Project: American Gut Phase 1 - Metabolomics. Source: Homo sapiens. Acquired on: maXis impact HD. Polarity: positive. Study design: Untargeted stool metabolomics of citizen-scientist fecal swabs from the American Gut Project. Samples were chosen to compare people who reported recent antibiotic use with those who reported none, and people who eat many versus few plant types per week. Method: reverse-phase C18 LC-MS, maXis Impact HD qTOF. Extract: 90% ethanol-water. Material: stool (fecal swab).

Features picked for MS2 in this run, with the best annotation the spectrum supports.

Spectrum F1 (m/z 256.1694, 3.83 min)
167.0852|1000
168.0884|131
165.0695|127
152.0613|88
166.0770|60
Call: Ion formula C17H22NO+; adduct and structure open. Likely class: Benzene and substituted derivatives.
Peak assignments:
m/z 167.0852 C13H11+ (loss of C4H11NO)

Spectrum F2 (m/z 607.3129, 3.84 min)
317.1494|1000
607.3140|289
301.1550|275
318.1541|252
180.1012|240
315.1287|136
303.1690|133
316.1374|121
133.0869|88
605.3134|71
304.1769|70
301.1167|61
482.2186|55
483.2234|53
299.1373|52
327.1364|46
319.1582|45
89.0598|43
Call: C33H43N4O7+; most likely C33H42N4O7 as [M+H]+. No structure assigned.
Peak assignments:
m/z 607.3140 C33H43N4O7+ (precursor)
m/z 327.1364 C23H19O2+
m/z 317.1494 C17H21N2O4+
m/z 316.1374 C14H22NO7+
m/z 315.1287 C12H19N4O6+
m/z 303.1690 C17H23N2O3+
m/z 301.1550 C17H21N2O3+
m/z 301.1167 C16H17N2O4+
m/z 299.1373 C17H19N2O3+
m/z 180.1012 C10H14NO2+
Chance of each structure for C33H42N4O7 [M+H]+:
C=CC1=C(C)C(Cc2[nH]c(Cc3[nH]c(C=C4NC(=O)C(C)C4CC)c(C)c3CCC(=O)O)c(CC(O)C(=O)O)c2C)NC1=O (8%)
C=CC1=C(C)C(Cc2[nH]c(Cc3[nH]c(C=C4NC(=O)C(C)C4CCO)c(C)c3CCC(=O)O)c(CCC(=O)O)c2C)NC1=O (4%)
C=CC1=C(C)C(Cc2[nH]c(Cc3[nH]c(C=C4NC(=O)C(C)C4C(C)O)c(C)c3CCC(=O)O)c(CCC(=O)O)c2C)NC1=O (4%)
CC=C1C(=O)NC(Cc2[nH]c(Cc3[nH]c(C=C4NC(=O)C(C)C4CC)c(C)c3CCC(=O)O)c(CCC(=O)O)c2C)C1=CO (3%)
not listed (81%)

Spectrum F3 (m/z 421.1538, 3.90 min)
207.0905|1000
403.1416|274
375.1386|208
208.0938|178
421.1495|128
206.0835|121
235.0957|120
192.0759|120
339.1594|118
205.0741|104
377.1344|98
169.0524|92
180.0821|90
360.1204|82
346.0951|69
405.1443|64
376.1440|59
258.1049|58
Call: Formula C22H21ClN6O, ion [M+H]+. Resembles Losartan Carboxaldehyde (CCCCc1nc(Cl)c(C=O)n1Cc1ccc(-c2ccccc2-c2nn[nH]n2)cc1) but not peak for peak; possibly an isomer.
Peak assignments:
m/z 421.1495 C22H22ClN6O+ (precursor)
m/z 403.1416 C22H20ClN6+ (loss of H2O)
m/z 339.1594 C22H19N4+ (loss of H3ClN2O)
m/z 258.1049 C16H17ClN+
m/z 235.0957 C14H11N4+
m/z 207.0905 C14H11N2+
m/z 206.0835 C14H10N2+•
m/z 205.0741 C14H9N2+
m/z 169.0524 C8H10ClN2+

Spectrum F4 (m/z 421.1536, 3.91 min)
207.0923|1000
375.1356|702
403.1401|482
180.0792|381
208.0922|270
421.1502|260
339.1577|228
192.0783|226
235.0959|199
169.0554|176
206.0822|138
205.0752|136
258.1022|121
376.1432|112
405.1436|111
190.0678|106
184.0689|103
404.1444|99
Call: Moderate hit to Losartan Carboxaldehyde, CCCCc1nc(Cl)c(C=O)n1Cc1ccc(-c2ccccc2-c2nn[nH]n2)cc1; C22H21ClN6O as [M+H]+. The formula is firmer than the structure. (Azoles).
Peak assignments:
m/z 421.1502 C22H22ClN6O+ (precursor)
m/z 403.1401 C22H20ClN6+ (loss of H2O)
m/z 339.1577 C22H19N4+ (loss of H3ClN2O)
m/z 235.0959 C14H11N4+
m/z 206.0822 C14H10N2+•
m/z 205.0752 C14H9N2+
m/z 180.0792 C13H10N+

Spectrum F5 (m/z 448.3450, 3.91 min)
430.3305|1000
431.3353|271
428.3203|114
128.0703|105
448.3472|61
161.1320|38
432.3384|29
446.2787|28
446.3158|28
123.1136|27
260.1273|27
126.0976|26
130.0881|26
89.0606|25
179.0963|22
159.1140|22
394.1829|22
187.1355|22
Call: Ion formula C27H46NO4+; adduct and structure open. Likely class: Steroids and steroid derivatives.
Peak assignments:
m/z 430.3305 C27H44NO3+ (loss of H2O)
m/z 128.0703 C6H10NO2+

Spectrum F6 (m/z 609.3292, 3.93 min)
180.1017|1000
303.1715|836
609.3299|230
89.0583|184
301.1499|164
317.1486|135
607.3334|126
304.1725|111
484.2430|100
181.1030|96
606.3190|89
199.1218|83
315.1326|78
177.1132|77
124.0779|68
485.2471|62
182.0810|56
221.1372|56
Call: C33H45N4O7+; most likely C33H44N4O7 as [M+H]+. No structure assigned. Likely class: Tetrapyrroles and derivatives.
Peak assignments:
m/z 609.3299 C33H45N4O7+ (precursor)
m/z 484.2430 C26H34N3O6+
m/z 317.1486 C17H21N2O4+
m/z 315.1326 C17H19N2O4+
m/z 301.1499 C12H21N4O5+
m/z 199.1218 C13H15N2+
m/z 182.0810 C9H12NO3+
m/z 180.1017 C10H14NO2+
Chance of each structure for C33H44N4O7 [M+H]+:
CCC1=C(C)C(Cc2[nH]c(Cc3[nH]c(CC4NC(=O)C(C)=C4CCO)c(C)c3CCC(=O)O)c(CCC(=O)O)c2C)NC1=O (12%)
CCC1C(=O)NC(Cc2[nH]c(Cc3[nH]c(C=C4NC(=O)C(C)C4CC)c(C)c3CCC(=O)O)c(CCC(=O)O)c2C)C1=CO (3%)
not listed (85%)

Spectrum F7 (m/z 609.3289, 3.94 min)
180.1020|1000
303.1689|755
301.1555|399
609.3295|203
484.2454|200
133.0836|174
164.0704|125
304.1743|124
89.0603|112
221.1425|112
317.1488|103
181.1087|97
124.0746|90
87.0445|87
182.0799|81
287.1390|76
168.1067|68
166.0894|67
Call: C33H45N4O7+; most likely C33H44N4O7 as [M+H]+. No structure assigned.
Peak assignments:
m/z 609.3295 C33H45N4O7+ (precursor)
m/z 317.1488 C17H21N2O4+
m/z 303.1689 C17H23N2O3+
m/z 301.1555 C17H21N2O3+
m/z 287.1390 C16H19N2O3+
m/z 182.0799 C9H12NO3+
m/z 181.1087 C8H13N4O+
m/z 180.1020 C10H14NO2+
m/z 164.0704 C9H10NO2+
m/z 124.0746 C7H10NO+
m/z 87.0445 C4H7O2+
Chance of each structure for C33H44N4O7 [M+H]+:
CCC1=C(C)C(Cc2[nH]c(Cc3[nH]c(CC4NC(=O)C(C)=C4CCO)c(C)c3CCC(=O)O)c(CCC(=O)O)c2C)NC1=O (12%)
CCC1C(=O)NC(Cc2[nH]c(Cc3[nH]c(C=C4NC(=O)C(C)C4CC)c(C)c3CCC(=O)O)c(CCC(=O)O)c2C)C1=CO (3%)
not listed (85%)

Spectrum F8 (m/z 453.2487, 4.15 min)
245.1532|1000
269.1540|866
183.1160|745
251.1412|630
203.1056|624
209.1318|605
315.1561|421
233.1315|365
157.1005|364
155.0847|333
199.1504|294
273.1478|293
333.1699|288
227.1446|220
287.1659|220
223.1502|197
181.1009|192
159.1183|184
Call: C24H37O8+; most likely C24H36O8 as [M+H]+. No structure assigned.
Peak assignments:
m/z 333.1699 C19H25O5+
m/z 273.1478 C17H21O3+
m/z 245.1532 C16H21O2+
m/z 233.1315 C18H17+
m/z 209.1318 C16H17+
m/z 203.1056 C13H15O2+
m/z 183.1160 C14H15+
m/z 181.1009 C14H13+
m/z 157.1005 C12H13+
m/z 155.0847 C12H11+
Chance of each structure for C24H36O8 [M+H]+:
CCC(C)C(=O)OC1CC(C(=O)O)C=C2C=CC(C)C(CCC(O)CC(O)CC(=O)O)C21 (44%)
CCC(C)C(=O)OC1(O)C2C(=CC(C)C1(O)O)C=CC(C)C2CCC1CC(O)CC(=O)O1 (4%)
not listed (52%)

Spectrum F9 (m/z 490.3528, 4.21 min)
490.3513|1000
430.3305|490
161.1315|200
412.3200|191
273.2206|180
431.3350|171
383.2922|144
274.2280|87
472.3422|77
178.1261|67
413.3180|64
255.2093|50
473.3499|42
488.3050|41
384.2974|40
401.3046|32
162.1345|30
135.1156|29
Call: C29H48NO5+; most likely C29H47NO5 as [M+H]+. No structure assigned. Likely class: Steroids and steroid derivatives.
Peak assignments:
m/z 490.3513 C29H48NO5+ (precursor)
m/z 472.3422 C29H46NO4+ (loss of H2O)
m/z 430.3305 C27H44NO3+ (loss of C2H4O2)
m/z 412.3200 C27H42NO2+ (loss of C2H6O3)
m/z 401.3046 C26H41O3+ (loss of C3H7NO2)
m/z 383.2922 C26H39O2+
m/z 274.2280 C19H30O+•
m/z 273.2206 C19H29O+
m/z 255.2093 C19H27+
m/z 161.1315 C12H17+
m/z 135.1156 C10H15+
Chance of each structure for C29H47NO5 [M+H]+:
CC(=O)OC1CC(CO)CNC12OC1CC3C4CCC5CC(O)CCC5(C)C4CCC3(C)C1C2C (in silico) (15%)
CC(=O)OC1CCC2(C)C(CCC3C2CCC2(C)C3CC3OC4(NCC(CO)CC4O)C(C)C32)C1 (in silico) (3%)
not listed (82%)

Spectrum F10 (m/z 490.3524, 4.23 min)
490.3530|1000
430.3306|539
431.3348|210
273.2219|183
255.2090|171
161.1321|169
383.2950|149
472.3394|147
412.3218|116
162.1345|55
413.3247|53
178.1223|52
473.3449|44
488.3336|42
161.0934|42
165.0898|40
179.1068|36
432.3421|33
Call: C29H48NO5+; most likely C29H47NO5 as [M+H]+. No structure assigned. Likely class: Steroids and steroid derivatives.
Peak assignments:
m/z 490.3530 C29H48NO5+ (precursor)
m/z 472.3394 C29H46NO4+ (loss of H2O)
m/z 430.3306 C27H44NO3+ (loss of C2H4O2)
m/z 412.3218 C27H42NO2+ (loss of C2H6O3)
m/z 383.2950 C26H39O2+
m/z 273.2219 C19H29O+
m/z 255.2090 C19H27+
m/z 179.1068 C11H15O2+
m/z 178.1223 C11H16NO+
m/z 165.0898 C10H13O2+
m/z 161.1321 C12H17+
Chance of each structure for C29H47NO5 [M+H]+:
CC(=O)OC1CC(CO)CNC12OC1CC3C4CCC5CC(O)CCC5(C)C4CCC3(C)C1C2C (in silico) (15%)
CC(=O)OC1CCC2(C)C(CCC3C2CCC2(C)C3CC3OC4(NCC(CO)CC4O)C(C)C32)C1 (in silico) (3%)
not listed (82%)

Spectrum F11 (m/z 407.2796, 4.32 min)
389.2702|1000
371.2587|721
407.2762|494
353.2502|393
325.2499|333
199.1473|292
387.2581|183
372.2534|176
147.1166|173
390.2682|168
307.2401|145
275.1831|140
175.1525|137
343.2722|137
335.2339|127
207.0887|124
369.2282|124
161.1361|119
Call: Ion formula C24H39O5+; adduct and structure open.
Peak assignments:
m/z 407.2762 C24H39O5+ (precursor)
m/z 389.2702 C24H37O4+ (loss of H2O)
m/z 371.2587 C24H35O3+ (loss of 2 H2O)
m/z 335.2339 C24H31O+ (loss of H8O4)
m/z 325.2499 C23H33O+ (loss of CH6O4)
m/z 307.2401 C23H31+
m/z 275.1831 C14H27O5+
m/z 199.1473 C15H19+
m/z 147.1166 C11H15+

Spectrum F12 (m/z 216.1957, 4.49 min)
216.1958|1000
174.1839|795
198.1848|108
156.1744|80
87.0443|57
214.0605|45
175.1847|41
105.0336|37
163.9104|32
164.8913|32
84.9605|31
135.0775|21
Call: C12H26NO2+; most likely C12H25NO2 as [M+H]+. No structure assigned. Likely class: Carboxylic acids and derivatives.
Peak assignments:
m/z 216.1958 C12H26NO2+ (precursor)
m/z 198.1848 C12H24NO+ (loss of H2O)
m/z 174.1839 C10H24NO+ (loss of C2H2O)
m/z 156.1744 C10H22N+ (loss of C2H4O2)
m/z 87.0443 C4H7O2+
Chance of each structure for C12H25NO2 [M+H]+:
CCCCCCCCN(CCO)C(C)=O (in silico) (20%)
not listed (80%)

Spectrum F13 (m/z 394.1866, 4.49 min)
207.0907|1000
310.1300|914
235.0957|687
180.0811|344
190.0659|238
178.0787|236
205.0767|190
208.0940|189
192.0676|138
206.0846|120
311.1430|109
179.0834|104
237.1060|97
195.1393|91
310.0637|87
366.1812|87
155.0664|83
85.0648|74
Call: C21H24N5O3+; most likely C21H23N5O3 as [M+H]+. No structure assigned.
Peak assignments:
m/z 310.1300 C16H16N5O2+ (loss of C5H8O)
m/z 235.0957 C14H11N4+
m/z 207.0907 C14H11N2+
m/z 206.0846 C14H10N2+•
m/z 205.0767 C14H9N2+
m/z 192.0676 C13H8N2+•
m/z 180.0811 C13H10N+
m/z 85.0648 C5H9O+
Chance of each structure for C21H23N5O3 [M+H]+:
CCCCC(=O)N(CC(=O)O)Cc1ccc(-c2ccccc2-c2nn[nH]n2)cc1 (49%)
CCCCC(=O)OCC(=O)NCc1ccc(-c2ccccc2-c2nn[nH]n2)cc1 (4%)
not listed (47%)

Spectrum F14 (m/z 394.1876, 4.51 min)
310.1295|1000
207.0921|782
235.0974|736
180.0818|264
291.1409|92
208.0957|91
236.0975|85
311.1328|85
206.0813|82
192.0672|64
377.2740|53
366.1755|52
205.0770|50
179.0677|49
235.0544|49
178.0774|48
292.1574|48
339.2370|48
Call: C21H24N5O3+; most likely C21H23N5O3 as [M+H]+. No structure assigned.
Peak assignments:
m/z 310.1295 C16H16N5O2+ (loss of C5H8O)
m/z 235.0974 C14H11N4+
m/z 207.0921 C14H11N2+
m/z 206.0813 C11H12NO3+
Chance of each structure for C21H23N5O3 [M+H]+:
CCCCC(=O)N(CC(=O)O)Cc1ccc(-c2ccccc2-c2nn[nH]n2)cc1 (49%)
CCCCC(=O)OCC(=O)NCc1ccc(-c2ccccc2-c2nn[nH]n2)cc1 (4%)
not listed (47%)

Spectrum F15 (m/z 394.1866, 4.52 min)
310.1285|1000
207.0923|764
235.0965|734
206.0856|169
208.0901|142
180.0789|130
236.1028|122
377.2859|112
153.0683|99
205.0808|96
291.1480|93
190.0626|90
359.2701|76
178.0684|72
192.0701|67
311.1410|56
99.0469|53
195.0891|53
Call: C21H24N5O3+; most likely C21H23N5O3 as [M+H]+. No structure assigned.
Peak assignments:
m/z 310.1285 C16H16N5O2+ (loss of C5H8O)
m/z 291.1480 C19H19N2O+
m/z 236.1028 C11H14N3O3+
m/z 235.0965 C14H11N4+
m/z 207.0923 C14H11N2+
m/z 180.0789 C13H10N+
m/z 153.0683 C12H9+
Chance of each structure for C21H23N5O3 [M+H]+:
CCCCC(=O)N(CC(=O)O)Cc1ccc(-c2ccccc2-c2nn[nH]n2)cc1 (49%)
CCCCC(=O)OCC(=O)NCc1ccc(-c2ccccc2-c2nn[nH]n2)cc1 (4%)
not listed (47%)

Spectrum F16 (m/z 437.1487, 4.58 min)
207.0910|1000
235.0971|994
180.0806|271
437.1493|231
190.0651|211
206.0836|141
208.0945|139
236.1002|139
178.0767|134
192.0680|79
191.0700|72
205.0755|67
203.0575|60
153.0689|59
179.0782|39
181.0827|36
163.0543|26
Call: [M+H]+ of Losartan carboxylic acid (C22H21ClN6O2); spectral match. CCCCc1nc(Cl)c(C(=O)O)n1Cc1ccc(-c2ccccc2-c2nn[nH]n2)cc1. Compound class: Benzenoids / Benzene and substituted derivatives.
Peak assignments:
m/z 437.1493 C22H22ClN6O2+ (precursor)
m/z 235.0971 C14H11N4+
m/z 207.0910 C14H11N2+
m/z 205.0755 C14H9N2+
m/z 203.0575 C8H12ClN2O2+
m/z 190.0651 C14H8N+
m/z 180.0806 C13H10N+
m/z 178.0767 C14H10+•
m/z 163.0543 C13H7+
m/z 153.0689 C12H9+

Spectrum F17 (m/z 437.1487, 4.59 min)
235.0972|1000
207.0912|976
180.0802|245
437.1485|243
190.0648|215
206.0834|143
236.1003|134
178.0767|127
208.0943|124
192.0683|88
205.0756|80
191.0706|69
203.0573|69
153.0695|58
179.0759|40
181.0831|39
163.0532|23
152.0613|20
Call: Putatively Losartan carboxylic acid (C22H21ClN6O2, [M+H]+): CCCCc1nc(Cl)c(C(=O)O)n1Cc1ccc(-c2ccccc2-c2nn[nH]n2)cc1.
Peak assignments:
m/z 437.1485 C22H22ClN6O2+ (precursor)
m/z 235.0972 C14H11N4+
m/z 207.0912 C14H11N2+
m/z 206.0834 C14H10N2+•
m/z 205.0756 C14H9N2+
m/z 203.0573 C8H12ClN2O2+
m/z 190.0648 C14H8N+
m/z 180.0802 C13H10N+
m/z 178.0767 C14H10+•
m/z 163.0532 C13H7+
m/z 153.0695 C12H9+

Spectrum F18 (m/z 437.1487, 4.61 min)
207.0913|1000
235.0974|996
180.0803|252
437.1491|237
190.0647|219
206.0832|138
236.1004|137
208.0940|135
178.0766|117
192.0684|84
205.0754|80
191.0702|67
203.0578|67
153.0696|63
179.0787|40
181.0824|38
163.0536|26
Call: [M+H]+ of Losartan carboxylic acid (C22H21ClN6O2); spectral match. CCCCc1nc(Cl)c(C(=O)O)n1Cc1ccc(-c2ccccc2-c2nn[nH]n2)cc1.
Peak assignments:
m/z 437.1491 C22H22ClN6O2+ (precursor)
m/z 207.0913 C14H11N2+
m/z 206.0832 C14H10N2+•
m/z 205.0754 C14H9N2+
m/z 203.0578 C8H12ClN2O2+
m/z 190.0647 C14H8N+
m/z 180.0803 C13H10N+
m/z 178.0766 C14H10+•
m/z 163.0536 C13H7+
m/z 153.0696 C12H9+

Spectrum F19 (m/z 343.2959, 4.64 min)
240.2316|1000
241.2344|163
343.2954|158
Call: Ion formula C19H39N2O3+; adduct and structure open. Likely class: Carboxylic acids and derivatives.
Peak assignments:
m/z 343.2954 C19H39N2O3+ (precursor)
m/z 240.2316 C15H30NO+

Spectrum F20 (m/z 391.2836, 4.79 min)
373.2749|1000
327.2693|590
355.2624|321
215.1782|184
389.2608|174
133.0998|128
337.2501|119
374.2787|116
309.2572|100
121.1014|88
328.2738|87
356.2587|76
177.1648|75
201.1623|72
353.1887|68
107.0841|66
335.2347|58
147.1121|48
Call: Ion formula C24H39O4+; adduct and structure open. Likely class: Steroids and steroid derivatives.
Peak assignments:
m/z 373.2749 C24H37O3+ (loss of H2O)
m/z 355.2624 C24H35O2+ (loss of 2 H2O)
m/z 337.2501 C24H33O+ (loss of 3 H2O)
m/z 327.2693 C23H35O+ (loss of CH2O2 + H2O)
m/z 309.2572 C23H33+ (loss of CH6O4)
m/z 215.1782 C16H23+
m/z 201.1623 C15H21+
m/z 133.0998 C10H13+
m/z 121.1014 C9H13+
m/z 107.0841 C8H11+

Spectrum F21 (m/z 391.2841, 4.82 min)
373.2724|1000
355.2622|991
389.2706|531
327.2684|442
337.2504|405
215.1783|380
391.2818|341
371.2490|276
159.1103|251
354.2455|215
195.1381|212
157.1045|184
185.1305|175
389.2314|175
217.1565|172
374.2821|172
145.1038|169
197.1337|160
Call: Ion formula C24H39O4+; adduct and structure open. Likely class: Steroids and steroid derivatives.
Peak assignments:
m/z 391.2818 C24H39O4+ (precursor)
m/z 374.2821 C24H38O3+•
m/z 373.2724 C24H37O3+ (loss of H2O)
m/z 355.2622 C24H35O2+ (loss of 2 H2O)
m/z 337.2504 C24H33O+ (loss of 3 H2O)
m/z 327.2684 C23H35O+ (loss of CH2O2 + H2O)
m/z 217.1565 C15H21O+
m/z 215.1783 C16H23+
m/z 195.1381 C12H19O2+

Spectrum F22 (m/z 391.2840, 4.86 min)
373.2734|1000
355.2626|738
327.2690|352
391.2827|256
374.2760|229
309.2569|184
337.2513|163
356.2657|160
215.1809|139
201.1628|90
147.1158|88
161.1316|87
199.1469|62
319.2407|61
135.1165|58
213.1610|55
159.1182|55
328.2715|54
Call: C24H38O4, [M+H]+: 12-Ketolithocholic acid or an isomer (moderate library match). CC(CCC(=O)O)C1CCC2C3CCC4CC(O)CCC4(C)C3CC(=O)C12C.
Peak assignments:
m/z 391.2827 C24H39O4+ (precursor)
m/z 373.2734 C24H37O3+ (loss of H2O)
m/z 355.2626 C24H35O2+ (loss of 2 H2O)
m/z 337.2513 C24H33O+ (loss of 3 H2O)
m/z 327.2690 C23H35O+ (loss of CH2O2 + H2O)
m/z 319.2407 C24H31+ (loss of H8O4)
m/z 309.2569 C23H33+ (loss of CH6O4)
m/z 201.1628 C15H21+
m/z 199.1469 C15H19+
m/z 161.1316 C12H17+
m/z 147.1158 C11H15+
m/z 135.1165 C10H15+

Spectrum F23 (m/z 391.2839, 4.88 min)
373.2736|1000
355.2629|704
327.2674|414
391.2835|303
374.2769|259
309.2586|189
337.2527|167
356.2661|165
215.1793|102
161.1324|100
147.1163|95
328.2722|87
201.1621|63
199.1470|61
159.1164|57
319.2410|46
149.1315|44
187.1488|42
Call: Ion formula C24H39O4+; adduct and structure open. Likely class: Steroids and steroid derivatives.
Peak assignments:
m/z 391.2835 C24H39O4+ (precursor)
m/z 373.2736 C24H37O3+ (loss of H2O)
m/z 355.2629 C24H35O2+ (loss of 2 H2O)
m/z 337.2527 C24H33O+ (loss of 3 H2O)
m/z 327.2674 C23H35O+ (loss of CH2O2 + H2O)
m/z 319.2410 C24H31+ (loss of H8O4)
m/z 309.2586 C23H33+ (loss of CH6O4)
m/z 215.1793 C16H23+
m/z 201.1621 C15H21+
m/z 199.1470 C15H19+
m/z 187.1488 C14H19+
m/z 161.1324 C12H17+
m/z 159.1164 C12H15+
m/z 149.1315 C11H17+
m/z 147.1163 C11H15+

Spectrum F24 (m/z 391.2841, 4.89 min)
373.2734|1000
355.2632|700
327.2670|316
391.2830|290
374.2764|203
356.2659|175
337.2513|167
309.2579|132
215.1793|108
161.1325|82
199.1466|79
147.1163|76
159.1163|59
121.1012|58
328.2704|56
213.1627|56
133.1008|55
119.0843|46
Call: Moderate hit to 12-Ketolithocholic acid, CC(CCC(=O)O)C1CCC2C3CCC4CC(O)CCC4(C)C3CC(=O)C12C; C24H38O4 as [M+H]+. The formula is firmer than the structure.
Peak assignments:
m/z 391.2830 C24H39O4+ (precursor)
m/z 373.2734 C24H37O3+ (loss of H2O)
m/z 355.2632 C24H35O2+ (loss of 2 H2O)
m/z 337.2513 C24H33O+ (loss of 3 H2O)
m/z 327.2670 C23H35O+ (loss of CH2O2 + H2O)
m/z 309.2579 C23H33+ (loss of CH6O4)
m/z 215.1793 C16H23+
m/z 213.1627 C16H21+
m/z 199.1466 C15H19+
m/z 161.1325 C12H17+
m/z 159.1163 C12H15+
m/z 147.1163 C11H15+
m/z 133.1008 C10H13+
m/z 121.1012 C9H13+
m/z 119.0843 C9H11+

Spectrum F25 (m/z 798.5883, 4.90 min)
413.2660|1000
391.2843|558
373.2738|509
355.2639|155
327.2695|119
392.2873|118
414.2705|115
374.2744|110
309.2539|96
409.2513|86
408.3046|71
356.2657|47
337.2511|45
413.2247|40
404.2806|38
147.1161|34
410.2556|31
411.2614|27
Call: Ion formula C48H80NO8+; adduct and structure open. This ion alone may not settle the call.
Peak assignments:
m/z 413.2660 C26H37O4+
m/z 409.2513 C30H33O+
m/z 391.2843 C24H39O4+
m/z 373.2738 C24H37O3+
m/z 355.2639 C24H35O2+
m/z 337.2511 C24H33O+
m/z 327.2695 C23H35O+

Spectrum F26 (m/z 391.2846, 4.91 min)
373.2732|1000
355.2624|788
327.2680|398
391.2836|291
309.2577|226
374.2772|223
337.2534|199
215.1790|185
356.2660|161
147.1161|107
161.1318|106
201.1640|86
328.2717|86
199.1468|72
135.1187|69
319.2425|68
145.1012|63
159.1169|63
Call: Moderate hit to 12-Ketolithocholic acid, CC(CCC(=O)O)C1CCC2C3CCC4CC(O)CCC4(C)C3CC(=O)C12C; C24H38O4 as [M+H]+. The formula is firmer than the structure. Possibly an in-source product of F25.
Peak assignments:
m/z 391.2836 C24H39O4+ (precursor)
m/z 373.2732 C24H37O3+ (loss of H2O)
m/z 355.2624 C24H35O2+ (loss of 2 H2O)
m/z 337.2534 C24H33O+ (loss of 3 H2O)
m/z 327.2680 C23H35O+ (loss of CH2O2 + H2O)
m/z 319.2425 C24H31+ (loss of H8O4)
m/z 309.2577 C23H33+ (loss of CH6O4)
m/z 215.1790 C16H23+
m/z 201.1640 C15H21+
m/z 199.1468 C15H19+
m/z 161.1318 C12H17+
m/z 159.1169 C12H15+
m/z 147.1161 C11H15+
m/z 145.1012 C11H13+

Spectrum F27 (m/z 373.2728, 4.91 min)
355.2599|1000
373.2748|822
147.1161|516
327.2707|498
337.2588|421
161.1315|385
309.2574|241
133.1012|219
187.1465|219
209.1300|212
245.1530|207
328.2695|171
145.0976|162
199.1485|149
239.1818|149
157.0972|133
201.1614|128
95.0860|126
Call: Ion formula C24H37O3+; adduct and structure open. Likely class: Steroids and steroid derivatives.
Peak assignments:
m/z 373.2748 C24H37O3+ (precursor)
m/z 355.2599 C24H35O2+ (loss of H2O)
m/z 309.2574 C23H33+ (loss of CH2O2 + H2O)
m/z 245.1530 C16H21O2+
m/z 199.1485 C15H19+
m/z 187.1465 C14H19+
m/z 161.1315 C12H17+
m/z 147.1161 C11H15+
m/z 133.1012 C10H13+
m/z 95.0860 C7H11+

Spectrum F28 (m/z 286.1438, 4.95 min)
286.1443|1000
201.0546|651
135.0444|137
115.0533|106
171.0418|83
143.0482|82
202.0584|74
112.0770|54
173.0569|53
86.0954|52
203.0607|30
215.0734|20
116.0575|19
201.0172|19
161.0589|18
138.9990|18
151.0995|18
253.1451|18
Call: [M+H]+ of C17H19NO3. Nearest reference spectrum Piperine, O=C(C=CC=Cc1ccc2c(c1)OCO2)N1CCCCC1; the fit is partial, so an isomer is as likely. Class: Alkaloids and derivatives.
Peak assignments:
m/z 286.1443 C17H20NO3+ (precursor)
m/z 201.0546 C12H9O3+ (loss of C5H11N)
m/z 143.0482 C10H7O+
m/z 135.0444 C8H7O2+
m/z 115.0533 C9H7+
m/z 86.0954 C5H12N+

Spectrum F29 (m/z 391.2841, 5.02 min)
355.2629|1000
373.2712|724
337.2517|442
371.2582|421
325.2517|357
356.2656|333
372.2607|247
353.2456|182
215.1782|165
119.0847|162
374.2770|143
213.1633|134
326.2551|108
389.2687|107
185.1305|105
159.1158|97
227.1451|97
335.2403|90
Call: Ion formula C24H39O4+; adduct and structure open.
Peak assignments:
m/z 373.2712 C24H37O3+ (loss of H2O)
m/z 355.2629 C24H35O2+ (loss of 2 H2O)
m/z 337.2517 C24H33O+ (loss of 3 H2O)
m/z 325.2517 C23H33O+ (loss of CH6O3)
m/z 215.1782 C16H23+
m/z 213.1633 C16H21+
m/z 159.1158 C12H15+
m/z 119.0847 C9H11+
